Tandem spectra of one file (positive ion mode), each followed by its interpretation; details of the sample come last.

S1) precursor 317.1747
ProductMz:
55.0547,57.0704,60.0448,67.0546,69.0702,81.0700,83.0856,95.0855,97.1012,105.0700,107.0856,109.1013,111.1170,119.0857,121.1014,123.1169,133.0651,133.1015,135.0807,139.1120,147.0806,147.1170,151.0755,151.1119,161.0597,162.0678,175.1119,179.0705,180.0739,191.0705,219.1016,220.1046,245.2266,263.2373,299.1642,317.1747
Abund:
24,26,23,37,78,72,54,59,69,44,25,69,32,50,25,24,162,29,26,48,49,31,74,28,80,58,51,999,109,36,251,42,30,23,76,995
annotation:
-,-,-,-,C5H9+,C6H9+,C6H11+,C7H11+,C7H13+,C8H9+,-,C8H13+,-,C9H11+,-,-,C9H9O+,-,-,C9H15O+,C10H11O+,-,C9H11O2+,-,C10H9O2+,-,C12H15O+,C10H11O3+,-,-,C13H15O3+ loss of C6H10O,-,-,-,C19H23O3+ loss of H2O,C19H25O4+ precursor
ID: Composition C19H25O4+; not identified further. (p = 0.99). Eluted at 4.6 min.

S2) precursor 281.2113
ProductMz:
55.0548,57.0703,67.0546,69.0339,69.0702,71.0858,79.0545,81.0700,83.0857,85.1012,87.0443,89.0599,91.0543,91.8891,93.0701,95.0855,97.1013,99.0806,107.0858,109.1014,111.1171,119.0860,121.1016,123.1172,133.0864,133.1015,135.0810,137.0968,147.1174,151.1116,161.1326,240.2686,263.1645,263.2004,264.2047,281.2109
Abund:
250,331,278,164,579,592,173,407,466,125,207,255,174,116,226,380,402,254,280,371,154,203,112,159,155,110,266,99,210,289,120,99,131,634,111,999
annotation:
C4H7+,C4H9+,C5H7+,C4H5O+,C5H9+,C5H11+,C6H7+,C6H9+,C6H11+,-,-,-,C7H7+,-,C7H9+,C7H11+,C7H13+,C6H11O+,C8H11+,C8H13+,C8H15+,C9H11+,C9H13+,C9H15+,-,C10H13+,C9H11O+,C9H13O+,C11H15+,C10H15O+,C12H17+,-,-,C17H27O2+ loss of H2O,-,C17H29O3+ precursor
ID: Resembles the [M+H-H2O]+ spectrum of FA 18:2;O (m/z 279.2319); the precursor differs by +O -CH2. That gives C17H29O3+. Treat the relationship as a lead only. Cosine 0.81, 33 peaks. Eluted at 4.9 min.

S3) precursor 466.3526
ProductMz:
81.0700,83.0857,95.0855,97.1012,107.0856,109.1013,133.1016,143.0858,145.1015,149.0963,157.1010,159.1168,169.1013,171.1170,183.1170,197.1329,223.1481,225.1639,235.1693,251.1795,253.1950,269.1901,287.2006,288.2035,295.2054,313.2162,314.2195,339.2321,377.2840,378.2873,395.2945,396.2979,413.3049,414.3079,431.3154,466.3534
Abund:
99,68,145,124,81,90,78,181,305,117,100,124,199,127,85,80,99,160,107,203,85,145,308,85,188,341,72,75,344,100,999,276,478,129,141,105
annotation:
C6H9+,C6H11+,C7H11+,C7H13+,C8H11+,C8H13+,C10H13+,C11H11+,C11H13+,C10H13O+,C12H13+,C12H15+,C13H13+,C13H15+,C14H15+,C15H17+,C17H19+,C17H21+,C15H23O2+,C19H23+,C19H25+,-,-,-,-,-,-,-,C27H37O+ loss of H11NO4,-,C27H39O2+ loss of H9NO3,-,C27H41O3+ loss of 2 H2O + NH3,-,C27H43O4+ loss of H2O + NH3,C27H48NO5+ precursor
ID: C27H48NO5+; most likely C27H44O5 as [M+NH4]+. No structure assigned. Class: Steroids and steroid derivatives. (p = 0.98). Eluted at 4.7 min.
Ranked candidates for C27H44O5 [M+NH4]+: 3alpha,12alpha-Dihydroxy-7-oxo-5beta-cholestan-26-oic acid, CC(CCCC(C)C1CCC2C3C(=O)CC4CC(O)CCC4(C)C3CC(O)C12C)C(=O)O, p=0.15; CC1(C)CCC(C(C)(O)C2CCC3(O)C4=CCC5CC(O)C(O)CC5(C)C4CCC23C)O1, p=0.04; other, p=0.81

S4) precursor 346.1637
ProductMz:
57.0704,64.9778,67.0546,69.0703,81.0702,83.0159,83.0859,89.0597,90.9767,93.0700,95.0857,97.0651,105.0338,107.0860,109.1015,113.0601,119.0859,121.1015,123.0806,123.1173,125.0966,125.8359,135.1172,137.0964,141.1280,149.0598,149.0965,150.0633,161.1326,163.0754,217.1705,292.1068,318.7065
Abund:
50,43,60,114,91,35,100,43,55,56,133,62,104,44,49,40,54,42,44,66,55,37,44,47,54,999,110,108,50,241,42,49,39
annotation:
C4H9+,-,C5H7+,C5H9+,C6H9+,-,C6H11+,-,-,C7H9+,C7H11+,C6H9O+,C7H5O+,C8H11+,C8H13+,C6H9O2+,C9H11+,C9H13+,C8H11O+,C9H15+,C8H13O+,-,C10H15+,C9H13O+,C9H17O+,C9H9O2+,C10H13O+,-,C12H17+,C10H11O2+,-,-,-
ID: C19H24NO5+; most likely C19H20O5 as [M+NH4]+. No structure assigned. (p = 0.95). Eluted at 5.1 min.
Ranked candidates for C19H20O5 [M+NH4]+: 3-(2-benzoyloxyethoxy)propyl benzoate, O=C(OCCCOCCOC(=O)c1ccccc1)c1ccccc1, p=0.07; 2-(2-benzoyloxypropoxy)ethyl benzoate, CC(COCCOC(=O)c1ccccc1)OC(=O)c1ccccc1, p=0.06; other, p=0.87

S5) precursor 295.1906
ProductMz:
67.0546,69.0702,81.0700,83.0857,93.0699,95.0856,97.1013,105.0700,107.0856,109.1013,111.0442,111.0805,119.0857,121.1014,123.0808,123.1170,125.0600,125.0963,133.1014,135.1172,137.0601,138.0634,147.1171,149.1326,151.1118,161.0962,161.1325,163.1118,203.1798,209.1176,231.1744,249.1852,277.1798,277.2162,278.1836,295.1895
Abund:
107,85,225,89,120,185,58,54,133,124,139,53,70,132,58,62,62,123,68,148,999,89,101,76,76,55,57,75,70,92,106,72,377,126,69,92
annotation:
C5H7+,C5H9+,C6H9+,C6H11+,C7H9+,C7H11+,C7H13+,C8H9+,C8H11+,C8H13+,C6H7O2+,C7H11O+,C9H11+,C9H13+,C8H11O+,C9H15+,C7H9O2+,C8H13O+,C10H13+,C10H15+,C8H9O2+,-,C11H15+,C11H17+,C10H15O+,C11H13O+,C12H17+,C11H15O+,-,-,C16H23O+ loss of CH2O2 + H2O,C16H25O2+ loss of CH2O2,C17H25O3+ loss of H2O,-,-,C17H27O4+ precursor
ID: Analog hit: FA 18:2;O3 | [M+H-2H2O]+ | delta +1.9793 | +O -CH2. Ion formula C17H27O4+. The formula is firmer than the structure. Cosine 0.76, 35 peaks. Eluted at 4.4 min.

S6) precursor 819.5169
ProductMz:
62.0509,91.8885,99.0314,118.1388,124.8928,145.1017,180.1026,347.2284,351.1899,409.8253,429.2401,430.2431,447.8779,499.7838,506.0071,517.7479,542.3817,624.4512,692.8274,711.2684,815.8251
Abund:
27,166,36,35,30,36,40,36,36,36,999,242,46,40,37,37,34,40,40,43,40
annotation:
-,-,-,-,-,-,-,-,-,-,C24H38KO4+,-,-,-,-,-,-,-,-,-,-
ID: Composition C48H76KO8+; not identified further. Another ion of the same compound would help confirm this. (p = 0.94). Eluted at 4.7 min.

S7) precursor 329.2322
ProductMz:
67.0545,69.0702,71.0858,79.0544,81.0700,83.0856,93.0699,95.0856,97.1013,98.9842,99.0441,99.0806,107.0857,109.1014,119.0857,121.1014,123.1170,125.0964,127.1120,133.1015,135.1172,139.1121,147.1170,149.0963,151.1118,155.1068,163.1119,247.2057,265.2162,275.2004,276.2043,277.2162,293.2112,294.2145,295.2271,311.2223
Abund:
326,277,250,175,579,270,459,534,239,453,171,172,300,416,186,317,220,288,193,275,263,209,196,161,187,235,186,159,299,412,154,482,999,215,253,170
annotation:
C5H7+,C5H9+,C5H11+,C6H7+,C6H9+,C6H11+,C7H9+,C7H11+,C7H13+,-,C5H7O2+,C6H11O+,C8H11+,C8H13+,C9H11+,C9H13+,C9H15+,C8H13O+,C8H15O+,C10H13+,C10H15+,C9H15O+,C11H15+,C10H13O+,C10H15O+,C9H15O2+,C11H15O+,C17H27O+ loss of CH6O4,C17H29O2+ loss of CH2O2 + H2O,C18H27O2+ loss of 3 H2O,-,-,C18H29O3+ loss of 2 H2O,-,-,C18H31O4+ loss of H2O
ID: Composition C18H33O5+; not identified further. (p = 1.00). Eluted at 4.5 min.

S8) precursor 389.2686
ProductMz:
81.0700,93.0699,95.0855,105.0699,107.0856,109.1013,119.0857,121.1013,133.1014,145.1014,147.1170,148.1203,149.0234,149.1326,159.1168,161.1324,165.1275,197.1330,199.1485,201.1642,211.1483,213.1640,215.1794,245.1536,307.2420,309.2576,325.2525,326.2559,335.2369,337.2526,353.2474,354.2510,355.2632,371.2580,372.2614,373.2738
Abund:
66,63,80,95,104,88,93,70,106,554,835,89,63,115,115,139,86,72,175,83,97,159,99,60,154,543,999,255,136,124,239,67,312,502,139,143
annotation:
C6H9+,C7H9+,C7H11+,C8H9+,C8H11+,C8H13+,C9H11+,C9H13+,C10H13+,C11H13+,C11H15+,-,C8H5O3+,C11H17+,C12H15+,C12H17+,C11H17O+,C15H17+,C15H19+,C15H21+,C16H19+,C16H21+,C16H23+,C16H21O2+,C23H31+ loss of CH6O4,C23H33+ loss of CH4O4,C23H33O+ loss of CH2O2 + H2O,-,C24H31O+ loss of 3 H2O,-,C24H33O2+ loss of 2 H2O,-,-,C24H35O3+ loss of H2O,-,-
ID: Composition C24H37O4+; not identified further. Class: Steroids and steroid derivatives. (p = 1.00). Eluted at 4.8 min.

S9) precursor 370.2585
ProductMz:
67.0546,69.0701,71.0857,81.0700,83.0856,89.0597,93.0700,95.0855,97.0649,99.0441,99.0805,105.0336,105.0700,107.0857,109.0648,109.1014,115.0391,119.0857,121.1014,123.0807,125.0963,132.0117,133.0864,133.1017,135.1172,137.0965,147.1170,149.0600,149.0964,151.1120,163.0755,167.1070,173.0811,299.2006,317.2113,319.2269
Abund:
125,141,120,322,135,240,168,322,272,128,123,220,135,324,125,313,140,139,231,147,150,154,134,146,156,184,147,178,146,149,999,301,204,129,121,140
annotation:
C5H7+,C5H9+,C5H11+,C6H9+,C6H11+,-,C7H9+,C7H11+,C6H9O+,C5H7O2+,C6H11O+,C7H5O+,C8H9+,C8H11+,C7H9O+,C8H13+,C5H7O3+,C9H11+,C9H13+,C8H11O+,C8H13O+,-,-,C10H13+,C10H15+,C9H13O+,C11H15+,C9H9O2+,C10H13O+,C10H15O+,C10H11O2+,C10H15O2+,C8H13O4+,C20H27O2+ loss of H9NO3,C20H29O3+ loss of 2 H2O + NH3,-
ID: C20H36NO5+; most likely C20H32O5 as [M+NH4]+. No structure assigned. (p = 0.92). Eluted at 4.5 min.

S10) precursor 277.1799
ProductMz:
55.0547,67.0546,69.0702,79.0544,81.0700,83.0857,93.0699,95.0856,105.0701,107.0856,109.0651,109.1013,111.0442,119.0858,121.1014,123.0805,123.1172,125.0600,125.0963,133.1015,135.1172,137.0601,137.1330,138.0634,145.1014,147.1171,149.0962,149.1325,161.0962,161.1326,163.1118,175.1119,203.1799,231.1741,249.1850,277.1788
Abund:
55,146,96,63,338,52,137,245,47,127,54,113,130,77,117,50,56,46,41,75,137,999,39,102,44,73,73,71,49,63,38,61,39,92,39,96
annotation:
C4H7+,C5H7+,C5H9+,C6H7+,C6H9+,C6H11+,C7H9+,C7H11+,C8H9+,C8H11+,C7H9O+,C8H13+,C6H7O2+,C9H11+,C9H13+,C8H11O+,C9H15+,C7H9O2+,C8H13O+,C10H13+,C10H15+,C8H9O2+,-,-,C11H13+,-,C10H13O+,C11H17+,C11H13O+,C12H17+,C11H15O+,-,-,-,-,C17H25O3+ precursor
ID: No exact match. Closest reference: 4,4a-Dimethyl-6-prop-1-en-2-yl-1,3,4,5,6,7-hexahydronaphthalen-2-one, C=C(C)C1CC=C2CC(=O)CC(C)C2(C)C1 ([M+H]+ 219.1743), shifted by +58.0055 (+C2H2O2). Likely C17H24O3, observed as [M+H]+. The formula is firmer than the structure. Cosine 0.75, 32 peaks. May be an in-source fragment of S5. Eluted at 4.4 min.

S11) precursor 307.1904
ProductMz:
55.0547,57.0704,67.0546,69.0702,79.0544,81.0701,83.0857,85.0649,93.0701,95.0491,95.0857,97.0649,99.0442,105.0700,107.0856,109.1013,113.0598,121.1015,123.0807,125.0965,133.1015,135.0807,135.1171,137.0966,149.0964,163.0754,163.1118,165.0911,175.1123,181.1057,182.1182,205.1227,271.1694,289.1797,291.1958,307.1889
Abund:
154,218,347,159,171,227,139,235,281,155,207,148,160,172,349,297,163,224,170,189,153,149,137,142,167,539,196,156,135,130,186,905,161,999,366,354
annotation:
C4H7+,C4H9+,C5H7+,C5H9+,C6H7+,C6H9+,C6H11+,C5H9O+,C7H9+,C6H7O+,C7H11+,C6H9O+,C5H7O2+,C8H9+,C8H11+,C8H13+,C6H9O2+,C9H13+,C8H11O+,C8H13O+,C10H13+,C9H11O+,C10H15+,C9H13O+,C10H13O+,C10H11O2+,C11H15O+,C10H13O2+,C12H15O+,-,-,C13H17O2+,C18H23O2+ loss of 2 H2O,C18H25O3+ loss of H2O,-,C18H27O4+ precursor
ID: Composition C18H27O4+; not identified further. (p = 1.00). Eluted at 4.4 min.

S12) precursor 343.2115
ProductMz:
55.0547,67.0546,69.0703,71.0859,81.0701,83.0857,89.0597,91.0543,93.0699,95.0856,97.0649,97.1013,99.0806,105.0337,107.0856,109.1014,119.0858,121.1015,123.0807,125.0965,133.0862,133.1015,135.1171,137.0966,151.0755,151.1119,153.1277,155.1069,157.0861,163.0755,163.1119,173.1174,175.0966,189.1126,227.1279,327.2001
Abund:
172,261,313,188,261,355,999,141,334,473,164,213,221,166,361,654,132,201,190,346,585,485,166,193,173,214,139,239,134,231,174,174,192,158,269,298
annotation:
C4H7+,C5H7+,C5H9+,C5H11+,C6H9+,C6H11+,C4H9O2+,C7H7+,C7H9+,C7H11+,C6H9O+,C7H13+,C6H11O+,C7H5O+,C8H11+,C8H13+,C9H11+,C9H13+,C8H11O+,C8H13O+,C6H13O3+,C10H13+,C10H15+,C9H13O+,C9H11O2+,C10H15O+,C10H17O+,C9H15O2+,C8H13O3+,C10H11O2+,C11H15O+,C9H17O3+,C8H15O4+,C9H17O4+,C12H19O4+,-
ID: C18H31O6+; most likely C18H30O6 as [M+H]+. No structure assigned. (p = 0.92). Eluted at 5.0 min.

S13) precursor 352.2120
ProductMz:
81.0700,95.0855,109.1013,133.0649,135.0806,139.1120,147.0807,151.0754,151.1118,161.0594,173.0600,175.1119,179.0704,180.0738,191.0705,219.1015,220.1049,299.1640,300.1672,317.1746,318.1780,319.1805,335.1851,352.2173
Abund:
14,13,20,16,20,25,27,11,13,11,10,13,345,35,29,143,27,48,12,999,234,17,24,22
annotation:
-,-,-,-,-,-,-,-,-,-,-,-,C10H11O3+,-,-,C13H15O3+,-,C19H23O3+ loss of 2 H2O + NH3,-,C19H25O4+ loss of H2O + NH3,-,-,-,-
ID: C19H30NO5+; most likely C19H26O5 as [M+NH4]+. No structure assigned. (p = 0.99). Eluted at 4.6 min.

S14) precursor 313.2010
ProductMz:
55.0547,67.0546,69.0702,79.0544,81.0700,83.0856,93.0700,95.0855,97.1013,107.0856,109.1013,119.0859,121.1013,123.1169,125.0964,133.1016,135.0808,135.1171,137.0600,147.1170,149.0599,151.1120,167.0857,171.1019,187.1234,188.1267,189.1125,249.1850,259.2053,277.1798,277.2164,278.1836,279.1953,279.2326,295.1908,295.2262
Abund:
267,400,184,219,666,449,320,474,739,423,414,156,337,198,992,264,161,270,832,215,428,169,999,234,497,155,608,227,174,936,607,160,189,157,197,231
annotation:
C4H7+,C5H7+,C5H9+,C6H7+,C6H9+,C6H11+,C7H9+,C7H11+,C7H13+,C8H11+,C8H13+,C9H11+,C9H13+,C9H15+,C8H13O+,C10H13+,C9H11O+,C10H15+,C8H9O2+,C11H15+,C9H9O2+,C10H15O+,C13H11+,C9H15O3+,-,-,C9H17O4+,C16H25O2+ loss of CH2O2 + H2O,-,C17H25O3+ loss of 2 H2O,-,-,-,-,C17H27O4+ loss of H2O,-
ID: Ion formula probably C17H29O5+. (p = 0.77). Eluted at 4.4 min.

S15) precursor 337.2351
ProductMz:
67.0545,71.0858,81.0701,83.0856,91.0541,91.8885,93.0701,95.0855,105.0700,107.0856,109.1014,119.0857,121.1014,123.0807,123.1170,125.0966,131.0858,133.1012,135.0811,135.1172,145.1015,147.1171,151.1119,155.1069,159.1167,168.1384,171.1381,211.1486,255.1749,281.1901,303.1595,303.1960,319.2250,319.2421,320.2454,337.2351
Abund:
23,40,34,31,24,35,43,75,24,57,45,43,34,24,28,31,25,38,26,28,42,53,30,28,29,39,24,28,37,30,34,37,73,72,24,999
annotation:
C5H7+,C5H11+,C6H9+,C6H11+,C7H7+,-,C7H9+,C7H11+,C8H9+,C8H11+,C8H13+,C9H11+,C9H13+,C8H11O+,C9H15+,C8H13O+,C10H11+,C10H13+,C9H11O+,C10H15+,C11H13+,C11H15+,C10H15O+,C9H15O2+,C12H15+,-,C10H19O2+,-,-,-,-,-,C18H32NaO3+ loss of H2O,-,-,C18H34NaO4+ precursor
ID: C18H34NaO4+; most likely C18H34O4 as [M+Na]+. No structure assigned. Another ion of the same compound would help confirm this. (p = 0.91). Eluted at 4.5 min.

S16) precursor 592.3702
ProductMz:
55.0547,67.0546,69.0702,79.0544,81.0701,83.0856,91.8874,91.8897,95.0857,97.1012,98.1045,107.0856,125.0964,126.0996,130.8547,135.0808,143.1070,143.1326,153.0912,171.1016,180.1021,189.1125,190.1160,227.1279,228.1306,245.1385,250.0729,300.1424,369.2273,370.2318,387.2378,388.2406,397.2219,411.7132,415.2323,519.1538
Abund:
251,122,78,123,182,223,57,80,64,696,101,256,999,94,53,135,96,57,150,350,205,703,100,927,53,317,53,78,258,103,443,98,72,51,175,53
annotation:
C4H7+,C5H7+,C5H9+,C6H7+,C6H9+,C6H11+,-,-,C7H11+,C7H13+,-,C8H11+,C8H13O+,-,-,C9H11O+,C8H15O2+,-,C9H13O2+,C9H15O3+,C10H14NO2+,C9H17O4+,-,C12H19O4+,-,C12H21O5+,-,-,C20H33O6+,-,C20H35O7+,-,-,-,C21H35O8+,-
ID: Composition C29H54NO11+; not identified further. (p = 1.00). Eluted at 4.7 min.

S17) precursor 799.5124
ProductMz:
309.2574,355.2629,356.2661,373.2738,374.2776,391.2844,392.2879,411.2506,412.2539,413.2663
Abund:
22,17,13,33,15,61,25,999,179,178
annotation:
-,-,-,-,-,C24H39O4+,-,C24H36NaO4+,-,C24H38NaO4+
ID: Composition C48H72NaO8+; not identified further. Class: Steroids and steroid derivatives. (p = 0.99). Eluted at 4.8 min.

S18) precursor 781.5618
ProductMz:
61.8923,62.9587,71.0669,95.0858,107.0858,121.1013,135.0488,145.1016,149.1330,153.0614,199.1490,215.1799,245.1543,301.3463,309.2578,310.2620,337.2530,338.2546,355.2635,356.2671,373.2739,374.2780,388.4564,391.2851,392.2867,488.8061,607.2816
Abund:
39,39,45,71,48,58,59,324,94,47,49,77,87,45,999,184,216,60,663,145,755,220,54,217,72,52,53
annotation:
-,-,-,C7H11+,C8H11+,C9H13+,-,C11H13+,C11H17+,-,C15H19+,C16H23+,C16H21O2+,-,C23H33+,-,C24H33O+,-,C24H35O2+,-,C24H37O3+,-,-,C24H39O4+,-,-,-
ID: Composition C48H77O8+; not identified further. Class: Steroids and steroid derivatives. (p = 1.00). Eluted at 4.7 min.

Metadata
Source: Homo sapiens
MS platform: Q Exactive
Study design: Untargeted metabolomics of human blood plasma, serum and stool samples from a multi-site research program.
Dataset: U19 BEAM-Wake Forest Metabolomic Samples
